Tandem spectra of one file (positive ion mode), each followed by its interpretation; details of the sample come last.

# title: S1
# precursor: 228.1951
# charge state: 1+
[41.0397, 347];
[43.0542, 370] "C3H7+";
[55.0547, 999] "C4H7+";
[57.0685, 186];
[67.0543, 146] "C5H7+";
[69.0698, 473] "C5H9+";
[72.0789, 124];
[81.0705, 546] "C6H9+";
[83.0846, 401] "C6H11+";
[85.0651, 124] "C5H9O+";
[95.0853, 996] "C7H11+";
[97.0998, 482];
[105.0699, 89] "C8H9+";
[107.0842, 74] "C8H11+";
[108.0425, 206];
[109.1008, 512] "C8H13+";
[111.0775, 91];
[117.0680, 50];
[121.0988, 307];
[123.1164, 557] "C9H15+";
[133.1025, 44];
[163.0520, 177];
[164.1519, 74];
[165.1666, 54];
[170.0649, 51];
[175.1462, 203]
Annotation: Composition C13H26NO2+; not identified further. (p = 1.00).

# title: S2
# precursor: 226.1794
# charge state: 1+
[43.0538, 221] "C3H7+";
[55.0174, 133] "C3H3O+";
[67.0547, 519] "C5H7+";
[69.0695, 630] "C5H9+";
[70.0641, 101] "C4H8N+";
[81.0694, 999] "C6H9+";
[83.0849, 476] "C6H11+";
[95.0852, 846] "C7H11+";
[97.1006, 258] "C7H13+";
[107.0869, 371];
[114.0883, 49];
[115.0554, 114];
[123.1126, 140];
[131.0818, 281];
[147.1164, 579] "C11H15+ loss of C2H9NO2";
[166.0750, 147];
[180.1699, 81];
[208.1703, 150] "C13H22NO+ loss of H2O"
Annotation: C13H24NO2+; most likely C13H23NO2 as [M+H]+. No structure assigned. (p = 0.78).

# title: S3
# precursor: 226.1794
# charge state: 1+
[43.0540, 151] "C3H7+";
[46.0290, 204] "CH4NO+";
[55.0549, 484] "C4H7+";
[57.0686, 168] "C4H9+";
[67.0543, 72] "C5H7+";
[69.0337, 194] "C4H5O+";
[69.0696, 314] "C5H9+";
[81.0693, 999] "C6H9+";
[83.0496, 325] "C5H7O+";
[83.0853, 266] "C6H11+";
[85.0634, 202];
[85.0974, 74];
[86.0587, 289];
[93.0727, 268];
[95.0861, 76] "C7H11+";
[96.0876, 71];
[97.1004, 260] "C7H13+";
[100.0730, 286];
[105.0689, 64] "C8H9+";
[107.0859, 107] "C8H11+";
[111.0792, 223] "C7H11O+";
[113.1065, 292];
[121.0990, 224];
[125.0679, 50];
[131.0804, 277];
[144.1351, 284];
[145.0895, 200];
[163.1446, 224];
[173.1309, 185];
[180.1742, 209] "C12H22N+ loss of CH2O2";
[181.1525, 107];
[181.1693, 280];
[190.1201, 107];
[208.0645, 70]
Annotation: Composition C13H24NO2+; not identified further. (p = 0.99).

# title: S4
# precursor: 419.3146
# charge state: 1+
[43.0543, 191] "C3H7+";
[45.0446, 55];
[57.0705, 395] "C4H9+";
[71.0856, 999] "C5H11+";
[74.0302, 93];
[85.1013, 325] "C6H13+";
[99.0443, 66];
[121.0986, 62];
[149.0229, 651] "C8H5O3+";
[150.0229, 45];
[157.0434, 50];
[199.1336, 60];
[346.1931, 50]
Annotation: [M+H]+, C26H42O4, CC(CCOC(=O)c1ccccc1C(=O)OCCC(C)CC(C)(C)C)CC(C)(C)C, Bis(3,5,5-trimethylhexyl) phthalate [level 2] A positional isomer or stereoisomer could give the same spectrum.

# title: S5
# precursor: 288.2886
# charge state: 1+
[43.0184, 77] "C2H3O+";
[45.0431, 48];
[57.0700, 137] "C4H9+";
[88.0751, 326] "C4H10NO+";
[106.0380, 45];
[106.0855, 367] "C4H12NO2+";
[109.1006, 73] "C8H13+";
[214.1593, 60];
[227.2005, 15];
[268.0519, 35];
[270.2757, 52];
[288.2891, 999] "C17H38NO2+ (precursor)"
Annotation: C17H38NO2+; most likely C17H37NO2 as [M+H]+. No structure assigned. (p = 0.94).
Possible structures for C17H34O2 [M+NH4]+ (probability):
Methyl hexadecanoate, CCCCCCCCCCCCCCCC(=O)OC: 0.12
FA 17:0, CCCCCCCCCCCCCCCCC(=O)O: 0.07
other: 0.81

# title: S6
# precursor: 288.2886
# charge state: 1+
[42.0333, 11];
[43.0540, 25] "C3H7+";
[44.0504, 29];
[46.0666, 66];
[57.0711, 78];
[71.0496, 72] "C4H7O+";
[71.0856, 107] "C5H11+";
[73.0283, 109] "C3H5O2+";
[82.0304, 51];
[85.1010, 21] "C6H13+";
[86.9129, 12];
[88.0741, 6];
[99.0384, 7];
[99.0818, 11];
[106.0859, 122];
[109.1004, 26] "C8H13+";
[113.0951, 45] "C7H13O+";
[119.0845, 35];
[134.1167, 28];
[176.0492, 17];
[177.1303, 39];
[201.0664, 19];
[242.2491, 28] "C15H32NO+ loss of C2H6O";
[253.1545, 6];
[261.0472, 15];
[270.2756, 5];
[271.2765, 22];
[288.2880, 999] "C17H38NO2+ (precursor)"
Annotation: Composition C17H38NO2+; not identified further. (p = 1.00).

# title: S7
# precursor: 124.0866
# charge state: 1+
[42.0343, 853] "C2H4N+ loss of C4H6N2";
[66.0341, 130] "C4H4N+ loss of C2H6N2";
[79.0537, 93];
[80.0573, 37];
[81.0693, 34];
[83.0605, 600] "C4H7N2+ loss of C2H3N";
[84.0454, 49];
[106.0670, 109];
[107.0596, 62] "C6H7N2+ loss of NH3";
[124.0865, 999] "C6H10N3+ (precursor)"
Annotation: Composition C6H10N3+; not identified further. (p = 1.00).

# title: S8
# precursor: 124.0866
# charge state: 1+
[42.0341, 527] "C2H4N+ loss of C4H6N2";
[56.0581, 26];
[79.0542, 52];
[83.0603, 395] "C4H7N2+ loss of C2H3N";
[96.0793, 31];
[106.0658, 60];
[107.0585, 112];
[124.0864, 999] "C6H10N3+ (precursor)"
Annotation: Composition C6H10N3+; not identified further. (p = 1.00).

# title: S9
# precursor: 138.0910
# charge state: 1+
[41.0398, 41];
[42.0344, 46] "C2H4N+ loss of C6H8O";
[43.0182, 72] "C2H3O+ loss of C6H9N";
[67.0537, 35] "C5H7+ loss of C3H5NO";
[77.0393, 51] "C6H5+ loss of C2H7NO";
[91.0547, 39] "C7H7+ loss of CH5NO";
[93.0316, 34];
[93.0551, 28];
[93.0716, 82];
[95.0728, 138];
[108.0800, 30] "C7H10N+ loss of CH2O";
[110.0974, 27] "C7H12N+ loss of CO";
[117.0117, 21];
[120.0810, 69] "C8H10N+ loss of H2O";
[121.0891, 501] "C8H11N+•";
[122.0598, 52] "C7H8NO+ loss of CH4";
[138.0910, 999] "C8H12NO+ (precursor)"
Annotation: Composition C8H12NO+; not identified further. (p = 0.99).
Possible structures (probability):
2,4,6-Trimethylpyridine 1-oxide, Cc1cc(C)[n+]([O-])c(C)c1 as [M+H]+: 0.17
1-hydroxy-3,4,5-trimethylpyridin-1-ium, Cc1c[n+](O)cc(C)c1C as [M]+: 0.09
1-hydroxy-2,3,4-trimethylpyridin-1-ium, Cc1cc[n+](O)c(C)c1C as [M]+: 0.09
1-hydroxy-2,3,6-trimethylpyridin-1-ium, Cc1ccc(C)[n+](O)c1C as [M]+: 0.08
2,4,5-trimethyl-1-oxidopyridin-1-ium, Cc1cc(C)[n+]([O-])cc1C as [M+H]+: 0.04
other: 0.53

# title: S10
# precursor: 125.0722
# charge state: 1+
[42.0346, 856] "C2H4N+ loss of C4H5NO";
[43.0186, 102] "C2H3O+ loss of C4H6N2";
[44.0129, 144] "CH2NO+ loss of C5H7N";
[66.0335, 54] "C4H4N+ loss of C2H5NO";
[69.0325, 128] "C4H5O+ loss of C2H4N2";
[77.0371, 91];
[80.0517, 184];
[83.0614, 118];
[84.0448, 999] "C4H6NO+ loss of C2H3N";
[91.0529, 54];
[107.0604, 71] "C6H7N2+ loss of H2O";
[108.0429, 129];
[110.0323, 51];
[110.0827, 57];
[125.0704, 448] "C6H9N2O+ (precursor)"
Annotation: Composition C6H9N2O+; not identified further. (p = 0.91).

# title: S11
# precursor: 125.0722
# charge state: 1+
[42.0347, 772] "C2H4N+ loss of C4H5NO";
[43.0185, 50] "C2H3O+ loss of C4H6N2";
[43.0313, 95];
[43.0551, 155] "C3H7+ loss of C3H2N2O";
[44.0125, 150] "CH2NO+ loss of C5H7N";
[55.0537, 141] "C4H7+ loss of C2H2N2O";
[83.0599, 62] "C4H7N2+ loss of C2H2O";
[84.0448, 999] "C4H6NO+ loss of C2H3N";
[107.0613, 125] "C6H7N2+ loss of H2O";
[108.0660, 147];
[125.0701, 311] "C6H9N2O+ (precursor)"
Annotation: Composition C6H9N2O+; not identified further. (p = 0.91).

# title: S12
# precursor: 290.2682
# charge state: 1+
[41.0395, 210] "C3H5+";
[43.0539, 45] "C3H7+";
[45.0331, 51] "C2H5O+";
[56.0484, 124] "C3H6N+";
[57.0698, 515] "C4H9+";
[58.0652, 289] "C3H8N+";
[60.0452, 123] "C2H6NO+";
[71.0871, 120];
[85.0455, 66];
[88.0766, 74] "C4H10NO+";
[100.1117, 134] "C6H14N+";
[106.0853, 63] "C4H12NO2+";
[109.0637, 77] "C7H9O+";
[109.1007, 83] "C8H13+";
[118.0824, 43];
[122.0771, 41];
[123.0816, 39];
[123.1160, 93] "C9H15+";
[127.0705, 73];
[152.9904, 151];
[207.1183, 70];
[216.9810, 104];
[219.1703, 123];
[228.2244, 45];
[242.2463, 790] "C15H32NO+ loss of CH4O2";
[248.0512, 63];
[254.2168, 33];
[272.2586, 52] "C16H34NO2+ loss of H2O";
[290.2708, 999] "C16H36NO3+ (precursor)"
Annotation: Composition C16H36NO3+; not identified further. (p = 0.95).
Possible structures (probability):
N,N-bis(2-hydroxyethyl)dodecan-1-amine oxide, CCCCCCCCCCCC[N+]([O-])(CCO)CCO as [M+H]+: 0.30
CCCCCCCCCCCC[N+](CO)(CO)CCO as [M]+ (in silico): 0.04
other: 0.66

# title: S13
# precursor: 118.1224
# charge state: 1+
[44.0502, 999] "C2H6N+ loss of C4H10O";
[45.0344, 545] "C2H5O+ loss of C4H11N";
[46.0651, 134] "C2H8N+ loss of C4H8O";
[58.0655, 456] "C3H8N+ loss of C3H8O";
[59.0735, 486];
[72.0805, 591] "C4H10N+ loss of C2H6O";
[74.0969, 393] "C4H12N+ loss of C2H4O";
[86.0954, 52];
[100.1119, 421] "C6H14N+ loss of H2O";
[118.1221, 269] "C6H16NO+ (precursor)"
Annotation: [M+H]+ of N,N-Diethylethanolamine (C6H15NO); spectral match. N(CC)(CC)CCO. Belongs to Organic nitrogen compounds > Organonitrogen compounds.

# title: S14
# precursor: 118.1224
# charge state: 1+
[44.0499, 970] "C2H6N+ loss of C4H10O";
[45.0344, 433] "C2H5O+ loss of C4H11N";
[58.0656, 685] "C3H8N+ loss of C3H8O";
[59.0730, 550];
[72.0811, 999] "C4H10N+ loss of C2H6O";
[74.0971, 363] "C4H12N+ loss of C2H4O";
[76.0733, 47];
[91.0537, 80];
[100.1121, 914] "C6H14N+ loss of H2O";
[118.1232, 383] "C6H16NO+ (precursor)"
Annotation: N,N-Diethylethanolamine, C6H15NO, [M+H]+, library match (level 2). SMILES CCN(CC)CCO. Compound class: Organonitrogen compounds.

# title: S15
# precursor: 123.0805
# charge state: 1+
[43.0184, 460] "C2H3O+ loss of C6H8";
[43.0544, 214] "C3H7+ loss of C5H4O";
[55.0541, 282] "C4H7+ loss of C4H4O";
[68.0495, 187];
[79.0536, 216] "C6H7+ loss of C2H4O";
[93.0684, 79];
[94.0601, 29];
[95.0586, 109];
[95.0864, 22] "C7H11+ loss of CO";
[96.0662, 81];
[108.0547, 271];
[123.0813, 999] "C8H11O+ (precursor)"
Annotation: C8H11O+; most likely C8H10O as [M+H]+. No structure assigned. (p = 0.91).
Possible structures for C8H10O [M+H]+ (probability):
2,3-dimethylphenol, Cc1cccc(O)c1C: 0.05
3,4-Xylenol, Cc1ccc(O)cc1C: 0.05
other: 0.90

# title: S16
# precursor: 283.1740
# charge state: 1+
[43.0550, 53] "C3H7+";
[45.0344, 999] "C2H5O+";
[57.0347, 58];
[87.0434, 62] "C4H7O2+";
[89.0604, 513] "C4H9O2+";
[133.0875, 120];
[177.0858, 115];
[177.1036, 53]
Annotation: Hexaethylene glycol, OCCOCCOCCOCCOCCOCCO; C12H26O7, [M+H]+. No standard was run. Class: Organooxygen compounds. (p = 0.95).
Possible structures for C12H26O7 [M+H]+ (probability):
Hexaethylene glycol, OCCOCCOCCOCCOCCOCCO: 0.95
other: 0.05

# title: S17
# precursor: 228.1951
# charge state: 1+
[43.0544, 224] "C3H7+";
[55.0541, 303] "C4H7+";
[67.0551, 528] "C5H7+";
[69.0697, 259] "C5H9+";
[79.0566, 77];
[81.0703, 454] "C6H9+";
[83.0856, 144] "C6H11+";
[85.0660, 120];
[88.0758, 131] "C4H10NO+";
[93.0700, 147] "C7H9+";
[95.0857, 999] "C7H11+";
[97.1001, 304] "C7H13+";
[107.0852, 122] "C8H11+";
[108.0437, 136];
[109.1009, 500] "C8H13+";
[111.0774, 42];
[111.1163, 72] "C8H15+";
[119.0872, 81];
[123.1171, 59] "C9H15+";
[124.0833, 162];
[137.0972, 150];
[151.1084, 174];
[151.1481, 72] "C11H19+ loss of C2H7NO2";
[169.1584, 51] "C11H21O+ loss of C2H5NO";
[175.1503, 124];
[200.0568, 102];
[228.1923, 83]
Annotation: Composition C13H26NO2+; not identified further. (p = 0.99).

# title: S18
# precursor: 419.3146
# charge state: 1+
[41.0392, 110];
[43.0539, 84] "C3H7+";
[45.0458, 110];
[57.0694, 705] "C4H9+";
[71.0856, 962] "C5H11+";
[85.1012, 934] "C6H13+";
[149.0228, 999] "C8H5O3+";
[150.0243, 121];
[151.0944, 136];
[168.0345, 83];
[358.1799, 56];
[403.1842, 67];
[419.3150, 45] "C26H43O4+ (precursor)"
Annotation: Bis(3,5,5-trimethylhexyl) phthalate, C26H42O4, [M+H]+, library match (level 2). SMILES CC(CCOC(=O)c1ccccc1C(=O)OCCC(C)CC(C)(C)C)CC(C)(C)C The isomer Maxacalcitol (C=C1C(=CC=C2CCCC3(C)C2CCC3C(C)OCCC(C)(C)O)CC(O)CC1O) fits about as well.

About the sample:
Organism or sample type: Homo sapiens
Instrument: 6545 Q-TOF LC/MS
Project: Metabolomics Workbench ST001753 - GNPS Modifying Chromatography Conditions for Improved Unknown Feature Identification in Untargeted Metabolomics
